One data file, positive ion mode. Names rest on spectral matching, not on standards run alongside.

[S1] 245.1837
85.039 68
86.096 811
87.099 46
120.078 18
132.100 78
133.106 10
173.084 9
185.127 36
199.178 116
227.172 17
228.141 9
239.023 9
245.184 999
Putatively Leucylleucine (C12H24N2O3, [M+H]+): CC(C)CC(N)C(=O)NC(CC(C)C)C(=O)O The isomer H-Leu-Ile-OH (CCC(C)C(NC(=O)C(N)CC(C)C)C(=O)O) fits about as well. (Organic acids and derivatives > Carboxylic acids and derivatives). Elutes at 2.2 min.

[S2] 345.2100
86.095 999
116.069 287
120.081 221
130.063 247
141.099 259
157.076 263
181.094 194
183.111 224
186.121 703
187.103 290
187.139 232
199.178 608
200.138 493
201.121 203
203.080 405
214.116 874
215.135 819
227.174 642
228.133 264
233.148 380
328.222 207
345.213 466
Likely formula C15H28N4O5 ([M+H]+, ion C15H29N4O5+). Elutes at 2.2 min.
Ranked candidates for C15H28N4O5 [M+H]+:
  Asn-Val-Ile, CCC(C)C(NC(=O)C(NC(=O)C(N)CC(N)=O)C(C)C)C(=O)O: 7%
  Asn-Val-Leu, CC(C)CC(NC(=O)C(NC(=O)C(N)CC(N)=O)C(C)C)C(=O)O: 5%
  Asn-Ile-Val, CCC(C)C(NC(=O)C(N)CC(N)=O)C(=O)NC(C(=O)O)C(C)C: 3%
  none of these: 85%

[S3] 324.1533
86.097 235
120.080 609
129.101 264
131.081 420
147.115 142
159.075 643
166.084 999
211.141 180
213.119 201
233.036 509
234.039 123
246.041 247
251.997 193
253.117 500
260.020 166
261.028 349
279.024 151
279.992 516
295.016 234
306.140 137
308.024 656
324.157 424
Likely formula C15H21N3O5 ([M+H]+, ion C15H22N3O5+). Likely class: Polypeptides. Elutes at 2.0 min.
Ranked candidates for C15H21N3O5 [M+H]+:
  Ala-Ser-Phe, CC(N)C(=O)NC(CO)C(=O)NC(Cc1ccccc1)C(=O)O: 49%
  none of these: 51%

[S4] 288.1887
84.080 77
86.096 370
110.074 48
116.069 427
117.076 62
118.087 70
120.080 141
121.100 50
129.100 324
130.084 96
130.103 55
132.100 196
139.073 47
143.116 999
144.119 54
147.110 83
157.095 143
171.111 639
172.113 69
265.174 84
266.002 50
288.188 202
Likely formula C13H25N3O4 ([M+H]+, ion C13H26N3O4+). Elutes at 2.2 min.
Ranked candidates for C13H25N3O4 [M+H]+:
  Gly-Ile-Val, CCC(C)C(NC(=O)CN)C(=O)NC(C(=O)O)C(C)C: 17%
  Gly-Leu-Val, CC(C)CC(NC(=O)CN)C(=O)NC(C(=O)O)C(C)C: 9%
  Gly-Val-Ile, CCC(C)C(NC(=O)C(NC(=O)CN)C(C)C)C(=O)O: 3%
  none of these: 71%

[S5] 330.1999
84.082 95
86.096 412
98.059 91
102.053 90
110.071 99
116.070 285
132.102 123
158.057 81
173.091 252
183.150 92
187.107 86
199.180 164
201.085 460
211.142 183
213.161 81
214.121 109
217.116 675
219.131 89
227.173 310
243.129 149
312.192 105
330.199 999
Likely formula C15H27N3O5 ([M+H]+, ion C15H28N3O5+). Elutes at 2.0 min.
Ranked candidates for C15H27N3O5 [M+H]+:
  Ile-Pro-Thr, CCC(C)C(N)C(=O)N1CCCC1C(=O)NC(C(=O)O)C(C)O: 19%
  Leu-Pro-Thr, CC(C)CC(N)C(=O)N1CCCC1C(=O)NC(C(=O)O)C(C)O: 6%
  Ile-Thr-Pro, CCC(C)C(N)C(=O)NC(C(=O)N1CCCC1C(=O)O)C(C)O: 3%
  none of these: 72%

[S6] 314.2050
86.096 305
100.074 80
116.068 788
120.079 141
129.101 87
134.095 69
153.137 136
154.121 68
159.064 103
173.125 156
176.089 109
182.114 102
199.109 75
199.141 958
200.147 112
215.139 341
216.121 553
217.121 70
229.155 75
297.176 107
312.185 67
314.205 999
Likely formula C15H27N3O4 ([M+H]+, ion C15H28N3O4+). Elutes at 2.1 min.

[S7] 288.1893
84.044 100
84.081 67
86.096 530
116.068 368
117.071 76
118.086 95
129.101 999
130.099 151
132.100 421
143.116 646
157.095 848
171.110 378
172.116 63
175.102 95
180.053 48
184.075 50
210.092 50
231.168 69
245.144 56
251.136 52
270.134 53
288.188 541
Likely formula C13H25N3O4 ([M+H]+, ion C13H26N3O4+). Elutes at 2.2 min.
Ranked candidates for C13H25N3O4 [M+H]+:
  Gly-Val-Leu, CC(C)CC(NC(=O)C(NC(=O)CN)C(C)C)C(=O)O: 16%
  Gly-Leu-Val, CC(C)CC(NC(=O)CN)C(=O)NC(C(=O)O)C(C)C: 11%
  Gly-Val-Ile, CCC(C)C(NC(=O)C(NC(=O)CN)C(C)C)C(=O)O: 9%
  Gly-Ile-Val, CCC(C)C(NC(=O)CN)C(=O)NC(C(=O)O)C(C)C: 7%
  none of these: 57%

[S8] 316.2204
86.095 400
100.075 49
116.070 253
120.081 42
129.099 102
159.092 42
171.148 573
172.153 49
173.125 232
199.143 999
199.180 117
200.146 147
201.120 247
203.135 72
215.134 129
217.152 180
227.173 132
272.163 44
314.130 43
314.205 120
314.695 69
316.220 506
Likely formula C15H29N3O4 ([M+H]+, ion C15H30N3O4+). Elutes at 2.1 min.

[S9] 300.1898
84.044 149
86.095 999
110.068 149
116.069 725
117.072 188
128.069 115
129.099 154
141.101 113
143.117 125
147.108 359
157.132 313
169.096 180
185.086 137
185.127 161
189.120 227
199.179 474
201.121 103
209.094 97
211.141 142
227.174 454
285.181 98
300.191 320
Likely formula C14H25N3O4 ([M+H]+, ion C14H26N3O4+). Elutes at 2.1 min.

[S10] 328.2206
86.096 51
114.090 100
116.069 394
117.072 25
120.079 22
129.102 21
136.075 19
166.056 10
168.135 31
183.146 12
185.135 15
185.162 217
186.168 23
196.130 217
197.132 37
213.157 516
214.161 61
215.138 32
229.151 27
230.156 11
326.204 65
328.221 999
Likely formula C16H29N3O4 ([M+H]+, ion C16H30N3O4+). Likely class: Carboxylic acids and derivatives. Elutes at 2.1 min.
Ranked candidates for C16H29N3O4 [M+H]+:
  CC(C)C(NC(=O)CCCCCN)C(=O)N1CCCC1C(=O)O (in silico): 7%
  Leu-Val-Pro, CC(C)CC(N)C(=O)NC(C(=O)N1CCCC1C(=O)O)C(C)C: 4%
  none of these: 89%

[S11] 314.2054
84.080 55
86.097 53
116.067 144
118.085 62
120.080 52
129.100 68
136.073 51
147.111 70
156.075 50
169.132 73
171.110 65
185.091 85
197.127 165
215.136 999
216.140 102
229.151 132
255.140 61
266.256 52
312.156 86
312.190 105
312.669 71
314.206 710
Likely formula C15H27N3O4 ([M+H]+, ion C15H28N3O4+). Elutes at 2.0 min.

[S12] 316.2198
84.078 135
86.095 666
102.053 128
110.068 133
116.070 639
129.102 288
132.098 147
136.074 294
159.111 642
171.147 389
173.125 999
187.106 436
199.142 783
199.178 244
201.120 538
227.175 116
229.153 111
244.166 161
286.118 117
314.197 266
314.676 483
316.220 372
Likely formula C15H29N3O4 ([M+H]+, ion C15H30N3O4+). Elutes at 2.2 min.

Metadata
Organism or sample type: Mus musculus
Instrument: maXis
Preparation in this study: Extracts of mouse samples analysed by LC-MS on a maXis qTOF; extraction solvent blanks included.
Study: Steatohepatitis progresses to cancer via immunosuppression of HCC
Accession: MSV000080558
